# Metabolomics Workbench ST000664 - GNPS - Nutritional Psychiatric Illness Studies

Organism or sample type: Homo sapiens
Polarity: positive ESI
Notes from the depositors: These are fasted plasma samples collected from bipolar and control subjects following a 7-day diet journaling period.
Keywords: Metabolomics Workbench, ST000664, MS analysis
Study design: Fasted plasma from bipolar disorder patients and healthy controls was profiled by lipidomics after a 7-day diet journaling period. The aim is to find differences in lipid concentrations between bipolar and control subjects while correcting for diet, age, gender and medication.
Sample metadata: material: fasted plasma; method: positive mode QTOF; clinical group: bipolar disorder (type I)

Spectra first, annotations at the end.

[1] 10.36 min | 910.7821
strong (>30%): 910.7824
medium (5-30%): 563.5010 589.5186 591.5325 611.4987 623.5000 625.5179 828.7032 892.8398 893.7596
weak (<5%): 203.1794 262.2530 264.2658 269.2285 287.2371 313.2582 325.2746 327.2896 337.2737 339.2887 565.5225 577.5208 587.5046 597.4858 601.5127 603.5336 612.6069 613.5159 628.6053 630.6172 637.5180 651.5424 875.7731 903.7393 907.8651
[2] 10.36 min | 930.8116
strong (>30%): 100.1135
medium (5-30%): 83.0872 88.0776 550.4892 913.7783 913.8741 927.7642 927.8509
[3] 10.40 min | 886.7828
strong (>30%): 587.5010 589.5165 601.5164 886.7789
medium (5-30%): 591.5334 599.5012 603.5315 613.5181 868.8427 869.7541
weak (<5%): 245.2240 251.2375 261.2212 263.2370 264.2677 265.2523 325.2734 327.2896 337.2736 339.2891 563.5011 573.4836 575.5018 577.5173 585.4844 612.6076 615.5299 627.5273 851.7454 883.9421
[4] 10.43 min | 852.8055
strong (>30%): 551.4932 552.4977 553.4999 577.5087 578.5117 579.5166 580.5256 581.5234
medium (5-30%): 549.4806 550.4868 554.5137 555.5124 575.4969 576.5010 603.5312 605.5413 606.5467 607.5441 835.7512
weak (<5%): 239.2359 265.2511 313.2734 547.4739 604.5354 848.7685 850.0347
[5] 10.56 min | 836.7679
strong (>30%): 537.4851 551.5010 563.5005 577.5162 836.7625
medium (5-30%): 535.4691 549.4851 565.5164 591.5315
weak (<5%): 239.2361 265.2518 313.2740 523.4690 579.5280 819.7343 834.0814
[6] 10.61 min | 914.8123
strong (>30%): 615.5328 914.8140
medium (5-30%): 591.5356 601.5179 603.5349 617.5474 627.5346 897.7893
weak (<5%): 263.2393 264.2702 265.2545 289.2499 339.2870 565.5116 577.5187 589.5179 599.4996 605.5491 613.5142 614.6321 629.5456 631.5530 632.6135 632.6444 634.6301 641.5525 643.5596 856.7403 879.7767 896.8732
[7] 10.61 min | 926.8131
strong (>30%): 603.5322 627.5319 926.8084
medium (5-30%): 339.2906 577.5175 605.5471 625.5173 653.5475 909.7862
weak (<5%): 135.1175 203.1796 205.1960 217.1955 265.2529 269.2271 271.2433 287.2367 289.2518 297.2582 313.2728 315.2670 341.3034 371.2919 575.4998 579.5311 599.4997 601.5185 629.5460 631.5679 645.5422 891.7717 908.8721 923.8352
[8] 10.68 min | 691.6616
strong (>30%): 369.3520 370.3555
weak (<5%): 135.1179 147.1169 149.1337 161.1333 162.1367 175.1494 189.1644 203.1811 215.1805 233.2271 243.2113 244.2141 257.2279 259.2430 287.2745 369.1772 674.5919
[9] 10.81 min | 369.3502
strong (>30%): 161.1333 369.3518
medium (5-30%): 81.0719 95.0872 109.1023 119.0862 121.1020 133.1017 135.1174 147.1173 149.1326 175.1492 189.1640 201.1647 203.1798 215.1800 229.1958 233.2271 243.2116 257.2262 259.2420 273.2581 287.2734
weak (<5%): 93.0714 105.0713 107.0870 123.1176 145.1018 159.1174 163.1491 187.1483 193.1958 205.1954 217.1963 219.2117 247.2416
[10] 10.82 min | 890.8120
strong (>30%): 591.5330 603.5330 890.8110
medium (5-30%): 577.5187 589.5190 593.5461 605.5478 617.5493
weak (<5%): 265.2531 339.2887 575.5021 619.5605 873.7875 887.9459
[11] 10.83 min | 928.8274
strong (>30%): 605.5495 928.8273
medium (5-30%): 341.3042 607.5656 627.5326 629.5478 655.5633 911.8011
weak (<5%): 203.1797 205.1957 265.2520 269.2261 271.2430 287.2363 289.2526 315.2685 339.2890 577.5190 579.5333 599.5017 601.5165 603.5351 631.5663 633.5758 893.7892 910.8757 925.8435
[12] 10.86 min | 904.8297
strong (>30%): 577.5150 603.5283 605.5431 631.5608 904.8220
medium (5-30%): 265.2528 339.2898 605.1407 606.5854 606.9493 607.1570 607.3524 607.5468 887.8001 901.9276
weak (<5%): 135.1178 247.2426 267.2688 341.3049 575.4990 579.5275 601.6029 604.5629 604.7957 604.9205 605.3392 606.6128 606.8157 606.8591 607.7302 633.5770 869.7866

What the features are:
1 (910.7821): [M+NH4]+ of TG 55:6, C58H100O6 (rule-based lipid annotation). Only the total of carbons and double bonds is known.
Fragment ions: 203.1794 = C15H23+; 269.2285 = C20H29+; 287.2371 = C20H31O+; 327.2896 = C20H39O3+; 339.2887 = C21H39O3+; 565.5225 = C36H69O4+; 577.5208 = C37H69O4+; 587.5046 = C38H67O4+; 589.5186 = C38H69O4+; 591.5325 = C38H71O4+; 625.5179 = C41H69O4+; 630.6172 = C42H80NO2+; 637.5180 = C42H69O4+; 828.7032 = C56H92O4+•; 893.7596 = C58H101O6+; 910.7824 = precursor
2 (930.8116): Not annotated.
3 (886.7828): Formula only (level 4): ion C56H104NO6+; adduct uncertain.
Fragment ions: 575.5018 = C37H67O4+; 587.5010 = C38H67O4+; 591.5334 = C38H71O4+; 599.5012 = C39H67O4+; 613.5181 = C40H69O4+; 851.7454 = C56H99O5+; 886.7789 = precursor
4 (852.8055): Unassigned.
5 (836.7679): Lipid: TG 49:1 (C52H98O6, [M+NH4]+).
6 (914.8123): [M+NH4]+ of TG 55:4, C58H104O6 (rule-based lipid annotation). Only the total of carbons and double bonds is known.
Fragment ions: 577.5187 = C37H69O4+; 589.5179 = C38H69O4+; 591.5356 = C38H71O4+; 601.5179 = C39H69O4+; 603.5349 = C39H71O4+; 615.5328 = C40H71O4+; 627.5346 = C41H71O4+; 641.5525 = C42H73O4+; 879.7767 = C58H103O5+; 897.7893 = C58H105O6+; 914.8140 = precursor
7 (926.8131): Formula only (level 4): ion C59H108NO6+; adduct uncertain.
Fragment ions: 203.1796 = C15H23+; 269.2271 = C20H29+; 287.2367 = C20H31O+; 289.2518 = C20H33O+; 297.2582 = C22H33+; 313.2728 = C19H37O3+; 315.2670 = C22H35O+; 339.2906 = C21H39O3+; 577.5175 = C37H69O4+; 625.5173 = C41H69O4+
8 (691.6616): Unassigned.
9 (369.3502): The ion is C27H45+. Likely class: Steroids and steroid derivatives.
Fragment ions: 105.0713 = C8H9+; 107.0870 = C8H11+; 109.1023 = C8H13+; 119.0862 = C9H11+; 121.1020 = C9H13+; 123.1176 = C9H15+; 133.1017 = C10H13+; 135.1174 = C10H15+; 145.1018 = C11H13+; 147.1173 = C11H15+; 149.1326 = C11H17+; 159.1174 = C12H15+; 161.1333 = C12H17+; 163.1491 = C12H19+; 175.1492 = C13H19+; 187.1483 = C14H19+; 189.1640 = C14H21+; 193.1958 = C14H25+; 201.1647 = C15H21+; 203.1798 = C15H23+; 205.1954 = C15H25+; 215.1800 = C16H23+; 217.1963 = C16H25+; 219.2117 = C16H27+; 229.1958 = C17H25+; 233.2271 = C17H29+; 243.2116 = C18H27+; 247.2416 = C18H31+; 257.2262 = C19H29+; 259.2420 = C19H31+; 273.2581 = C20H33+; 287.2734 = C21H35+; 369.3518 = precursor
10 (890.8120): [M+NH4]+ of TG 53:2, C56H104O6 (rule-based lipid annotation).
Fragment ions: 577.5187 = C37H69O4+; 589.5190 = C38H69O4+; 591.5330 = C38H71O4+; 603.5330 = C39H71O4+; 617.5493 = C40H73O4+; 873.7875 = C56H105O6+; 890.8110 = precursor
11 (928.8274): Formula only (level 4): ion C59H110NO6+; adduct uncertain.
Fragment ions: 271.2430 = C20H31+; 287.2363 = C20H31O+; 289.2526 = C20H33O+; 339.2890 = C21H39O3+; 341.3042 = C21H41O3+; 577.5190 = C37H69O4+; 579.5333 = C37H71O4+; 605.5495 = C39H73O4+; 607.5656 = C39H75O4+; 627.5326 = C41H71O4+; 928.8273 = precursor
12 (904.8297): The ion is best explained as C57H110NO6+.
Fragment ions: 265.2528 = C18H33O+; 339.2898 = C21H39O3+; 341.3049 = C21H41O3+; 603.5283 = C38H69NO4+•; 605.5431 = C38H71NO4+•; 606.5854 = C39H76NO3+
